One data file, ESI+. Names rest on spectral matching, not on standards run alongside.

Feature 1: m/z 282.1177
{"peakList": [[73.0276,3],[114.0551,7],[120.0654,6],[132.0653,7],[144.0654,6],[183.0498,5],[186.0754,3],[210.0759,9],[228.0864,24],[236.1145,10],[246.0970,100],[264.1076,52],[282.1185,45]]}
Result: Assigned ions: 264.1076 C10H18NO7+, 246.0970 C10H16NO6+, 228.0864 C10H14NO5+, 210.0759 C10H12NO4+. Likely formula C10H19NO8 ([M+H]+, ion C10H20NO8+). (p = 0.95). Elutes at 1.6 min.

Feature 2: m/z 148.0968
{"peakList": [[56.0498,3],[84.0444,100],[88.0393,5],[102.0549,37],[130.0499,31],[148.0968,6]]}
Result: Assigned ions: 102.0549 C4H8NO2+, 88.0393 C3H6NO2+, 84.0444 C4H6NO+. Ion formula C6H14NO3+; adduct and structure open. (p = 1.00). Elutes at 1.7 min.

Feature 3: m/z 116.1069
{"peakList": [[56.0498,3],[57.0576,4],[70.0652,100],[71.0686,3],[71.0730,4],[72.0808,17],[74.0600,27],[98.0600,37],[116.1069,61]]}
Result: Main product ions: 74.0600 C3H8NO+, 70.0652 C4H8N+. Ion formula C6H14NO+; adduct and structure open. (p = 1.00). Elutes at 1.6 min.

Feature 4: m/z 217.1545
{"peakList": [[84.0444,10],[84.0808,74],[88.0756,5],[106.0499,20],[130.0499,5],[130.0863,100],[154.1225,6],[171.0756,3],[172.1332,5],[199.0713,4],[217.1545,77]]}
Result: Fragments: 154.1225 C9H16NO+, 130.0863 C6H12NO2+, 130.0499 C5H8NO3+, 106.0499 C3H8NO3+, 84.0808 C5H10N+, 84.0444 C4H6NO+. Ion formula C10H21N2O3+; adduct and structure open. (p = 1.00). Elutes at 1.7 min.

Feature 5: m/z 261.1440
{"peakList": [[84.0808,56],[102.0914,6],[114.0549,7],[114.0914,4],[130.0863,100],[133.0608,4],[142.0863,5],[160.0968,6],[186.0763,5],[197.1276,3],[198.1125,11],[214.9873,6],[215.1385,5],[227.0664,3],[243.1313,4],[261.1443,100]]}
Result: Fragments: 198.1125 C10H16NO3+, 130.0863 C6H12NO2+, 84.0808 C5H10N+. Likely formula C11H20N2O5 ([M+H]+, ion C11H21N2O5+). (p = 0.78). Elutes at 1.6 min.
Candidates for C11H20N2O5 [M+H]+, with the chance of each: NC(CCCCN1CC(O)CC1C(=O)O)C(=O)O (in silico) (0.11); something else (0.89)

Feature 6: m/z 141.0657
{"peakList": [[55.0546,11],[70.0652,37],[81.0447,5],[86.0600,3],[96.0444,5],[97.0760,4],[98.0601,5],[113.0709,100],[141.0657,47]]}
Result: Main product ions: 113.0709 C5H9N2O+, 70.0652 C4H8N+, 55.0546 C4H7+. Ion formula C6H9N2O2+; adduct and structure open. (p = 1.00). Elutes at 1.6 min.

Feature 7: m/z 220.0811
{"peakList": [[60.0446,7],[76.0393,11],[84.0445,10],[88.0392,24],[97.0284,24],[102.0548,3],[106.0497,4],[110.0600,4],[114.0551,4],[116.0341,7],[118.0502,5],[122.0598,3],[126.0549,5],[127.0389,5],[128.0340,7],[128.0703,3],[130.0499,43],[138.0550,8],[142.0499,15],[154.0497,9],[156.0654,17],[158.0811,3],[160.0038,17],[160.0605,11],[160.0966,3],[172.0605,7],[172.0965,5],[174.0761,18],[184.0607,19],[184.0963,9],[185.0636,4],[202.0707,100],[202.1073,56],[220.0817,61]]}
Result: Fragments: 202.0707 C8H12NO5+, 130.0499 C5H8NO3+, 97.0284 C5H5O2+. Ion formula C8H14NO6+; adduct and structure open. (p = 1.00). Elutes at 1.6 min.

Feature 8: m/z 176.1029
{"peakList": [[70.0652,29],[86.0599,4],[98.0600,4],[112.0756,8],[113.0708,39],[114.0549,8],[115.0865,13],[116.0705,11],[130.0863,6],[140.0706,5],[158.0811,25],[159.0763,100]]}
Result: Main product ions: 159.0763 C6H11N2O3+, 113.0708 C5H9N2O+. Citrulline, C6H13N3O3, [M+H]+, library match (level 2). SMILES NC(=O)NCCCC(N)C(=O)O. Elutes at 1.6 min.

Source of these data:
Sample origin: Homo sapiens
Treatment: omnivore diet
Extract: wet
Material: stool
Method: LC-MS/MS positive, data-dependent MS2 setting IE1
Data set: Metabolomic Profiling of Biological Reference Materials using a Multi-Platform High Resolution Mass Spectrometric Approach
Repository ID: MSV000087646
